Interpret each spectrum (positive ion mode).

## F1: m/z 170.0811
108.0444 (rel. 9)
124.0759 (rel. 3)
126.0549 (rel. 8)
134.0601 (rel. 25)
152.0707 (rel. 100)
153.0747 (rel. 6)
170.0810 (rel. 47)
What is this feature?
Fragments: 152.0707 C8H10NO2+, 134.0601 C8H8NO+, 126.0549 C6H8NO2+, 108.0444 C6H6NO+. Composition C8H12NO3+; not identified further. Class: Pyridines and derivatives. Elutes at 0.3 min.

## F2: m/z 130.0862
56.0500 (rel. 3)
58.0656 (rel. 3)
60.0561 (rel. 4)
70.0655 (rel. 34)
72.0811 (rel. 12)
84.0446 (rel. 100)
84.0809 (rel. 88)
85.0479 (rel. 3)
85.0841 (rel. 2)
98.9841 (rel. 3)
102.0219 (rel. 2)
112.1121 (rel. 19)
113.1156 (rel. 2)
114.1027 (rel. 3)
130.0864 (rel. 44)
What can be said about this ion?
Main product ions: 84.0809 C5H10N+, 84.0446 C4H6NO+, 72.0811 C4H10N+, 70.0655 C4H8N+. Composition C6H12NO2+; not identified further. Class: Carboxylic acids and derivatives. Elutes at 0.3 min.

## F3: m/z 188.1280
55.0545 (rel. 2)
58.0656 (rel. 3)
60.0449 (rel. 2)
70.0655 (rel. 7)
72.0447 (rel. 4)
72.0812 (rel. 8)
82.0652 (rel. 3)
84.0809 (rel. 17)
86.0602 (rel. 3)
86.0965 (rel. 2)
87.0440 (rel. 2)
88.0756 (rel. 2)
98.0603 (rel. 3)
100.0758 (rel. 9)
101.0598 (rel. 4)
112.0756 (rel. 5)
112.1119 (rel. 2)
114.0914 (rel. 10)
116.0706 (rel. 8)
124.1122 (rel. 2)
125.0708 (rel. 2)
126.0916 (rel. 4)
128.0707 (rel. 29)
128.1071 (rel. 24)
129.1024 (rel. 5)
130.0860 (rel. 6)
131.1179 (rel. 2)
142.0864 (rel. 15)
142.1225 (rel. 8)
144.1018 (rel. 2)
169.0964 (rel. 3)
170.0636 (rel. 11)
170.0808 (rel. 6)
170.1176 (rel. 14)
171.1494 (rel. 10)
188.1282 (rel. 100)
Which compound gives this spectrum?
C9H18NO3+; most likely C9H17NO3 as [M+H]+. No structure assigned. Elutes at 0.3 min.

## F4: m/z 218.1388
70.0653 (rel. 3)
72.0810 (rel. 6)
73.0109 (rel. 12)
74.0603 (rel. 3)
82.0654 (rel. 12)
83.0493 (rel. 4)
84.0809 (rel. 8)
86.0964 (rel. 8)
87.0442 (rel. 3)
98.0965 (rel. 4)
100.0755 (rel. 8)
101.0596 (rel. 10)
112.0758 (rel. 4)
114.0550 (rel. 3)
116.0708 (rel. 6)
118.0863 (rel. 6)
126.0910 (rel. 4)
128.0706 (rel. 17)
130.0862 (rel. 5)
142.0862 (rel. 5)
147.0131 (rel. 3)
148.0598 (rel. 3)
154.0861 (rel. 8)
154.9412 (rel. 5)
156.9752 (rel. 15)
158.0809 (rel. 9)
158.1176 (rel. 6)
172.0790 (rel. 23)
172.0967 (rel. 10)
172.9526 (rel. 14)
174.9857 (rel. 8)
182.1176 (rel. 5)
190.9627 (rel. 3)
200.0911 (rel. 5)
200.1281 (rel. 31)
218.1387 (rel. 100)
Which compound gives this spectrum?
Fragment formulas: 200.1281 C10H18NO3+, 172.0967 C8H14NO3+, 158.0809 C7H12NO3+, 128.0706 C6H10NO2+, 101.0596 C5H9O2+, 82.0654 C5H8N+. Composition C10H20NO4+; not identified further. Elutes at 0.3 min.

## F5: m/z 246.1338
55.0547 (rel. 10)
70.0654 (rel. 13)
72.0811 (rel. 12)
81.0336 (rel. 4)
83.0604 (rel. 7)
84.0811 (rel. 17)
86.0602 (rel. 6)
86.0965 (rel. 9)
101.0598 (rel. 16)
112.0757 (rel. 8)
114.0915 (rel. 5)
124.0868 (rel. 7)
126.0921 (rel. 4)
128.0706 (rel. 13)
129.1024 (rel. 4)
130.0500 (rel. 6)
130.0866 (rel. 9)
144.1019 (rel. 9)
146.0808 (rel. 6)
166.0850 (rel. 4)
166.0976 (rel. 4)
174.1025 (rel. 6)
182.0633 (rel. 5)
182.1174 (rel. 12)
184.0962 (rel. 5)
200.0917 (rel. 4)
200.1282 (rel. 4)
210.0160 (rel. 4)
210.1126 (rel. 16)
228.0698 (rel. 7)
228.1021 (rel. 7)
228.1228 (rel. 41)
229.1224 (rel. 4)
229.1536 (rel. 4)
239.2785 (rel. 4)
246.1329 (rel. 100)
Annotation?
Fragments: 228.1228 C11H18NO4+, 210.1126 C11H16NO3+, 84.0811 C5H10N+. C11H20NO5+; most likely C11H19NO5 as [M+H]+. No structure assigned. Class: Carboxylic acids and derivatives. Elutes at 0.3 min.

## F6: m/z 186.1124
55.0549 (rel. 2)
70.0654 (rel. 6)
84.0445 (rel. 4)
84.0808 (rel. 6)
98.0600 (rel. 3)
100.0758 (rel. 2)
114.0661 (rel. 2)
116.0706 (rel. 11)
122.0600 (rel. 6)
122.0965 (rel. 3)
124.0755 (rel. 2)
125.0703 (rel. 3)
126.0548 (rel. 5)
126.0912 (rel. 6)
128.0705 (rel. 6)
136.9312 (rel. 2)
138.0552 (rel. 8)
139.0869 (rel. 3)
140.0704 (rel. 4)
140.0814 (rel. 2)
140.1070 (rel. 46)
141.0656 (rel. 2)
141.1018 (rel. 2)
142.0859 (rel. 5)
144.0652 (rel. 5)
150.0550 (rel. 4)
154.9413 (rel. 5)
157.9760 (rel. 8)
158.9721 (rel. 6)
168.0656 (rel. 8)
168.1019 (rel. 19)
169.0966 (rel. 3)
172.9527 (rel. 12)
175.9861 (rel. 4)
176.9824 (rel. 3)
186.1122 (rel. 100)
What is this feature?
Composition C9H16NO3+; not identified further. Elutes at 0.3 min.

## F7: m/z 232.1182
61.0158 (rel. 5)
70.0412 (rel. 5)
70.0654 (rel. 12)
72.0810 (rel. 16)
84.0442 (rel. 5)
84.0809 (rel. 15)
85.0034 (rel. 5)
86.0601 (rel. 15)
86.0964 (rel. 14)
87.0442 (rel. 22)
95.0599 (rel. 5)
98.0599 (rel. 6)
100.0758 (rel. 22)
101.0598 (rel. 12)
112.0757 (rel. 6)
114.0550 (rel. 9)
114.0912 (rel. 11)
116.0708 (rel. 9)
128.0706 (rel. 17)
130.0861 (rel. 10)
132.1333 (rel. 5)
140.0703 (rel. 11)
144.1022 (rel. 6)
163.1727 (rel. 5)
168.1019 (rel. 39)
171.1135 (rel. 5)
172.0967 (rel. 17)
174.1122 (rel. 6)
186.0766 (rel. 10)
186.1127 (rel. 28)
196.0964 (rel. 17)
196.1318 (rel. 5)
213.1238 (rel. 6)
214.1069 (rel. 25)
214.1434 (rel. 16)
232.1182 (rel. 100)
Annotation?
Composition C10H18NO5+; not identified further. Class: Carboxylic acids and derivatives. Elutes at 0.3 min.
Candidates, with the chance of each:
  0.08 CC(C)C(NCC(=O)C(O)C(O)CO)C(=O)O as [M+H-H2O]+
  0.05 CC(C)C(C(=O)O)N1CC(O)CC1C(=O)O as [M+H]+
  0.87 none of these

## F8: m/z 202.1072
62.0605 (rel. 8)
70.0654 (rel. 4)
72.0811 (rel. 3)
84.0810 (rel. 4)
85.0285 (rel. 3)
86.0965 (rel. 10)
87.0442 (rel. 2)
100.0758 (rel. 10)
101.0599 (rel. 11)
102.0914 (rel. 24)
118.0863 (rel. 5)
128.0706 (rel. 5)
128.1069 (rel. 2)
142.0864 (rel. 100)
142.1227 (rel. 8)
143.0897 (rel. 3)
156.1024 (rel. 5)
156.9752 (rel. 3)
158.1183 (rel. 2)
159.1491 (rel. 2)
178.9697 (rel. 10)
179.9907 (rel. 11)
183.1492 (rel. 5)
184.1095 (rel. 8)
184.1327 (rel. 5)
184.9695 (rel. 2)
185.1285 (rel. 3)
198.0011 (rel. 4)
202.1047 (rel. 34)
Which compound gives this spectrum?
Main product ions: 142.0864 C7H12NO2+, 102.0914 C5H12NO+, 101.0599 C5H9O2+, 100.0758 C5H10NO+, 86.0965 C5H12N+, 62.0605 C2H8NO+. Composition C9H16NO4+; not identified further. Elutes at 0.4 min.

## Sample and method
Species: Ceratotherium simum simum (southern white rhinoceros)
Mass spectrometer: Q Exactive
Preparation in this study: Feces extracted with methanol-water (1:1); C18 reverse-phase UHPLC; Thermo Q Exactive, positive ESI, data-dependent LC-MS/MS.
Sample: setting: zoo; extract: methanol-water (1:1); latitude and longitude as deposited: 32.88 N, 117.23 W; method: C18 reverse phase, positive ESI, Q Exactive; sex: female; material: feces; health: healthy
Dataset: SD Zoo - Rhino fecal samples 2019
Keywords: Rhino, fecal
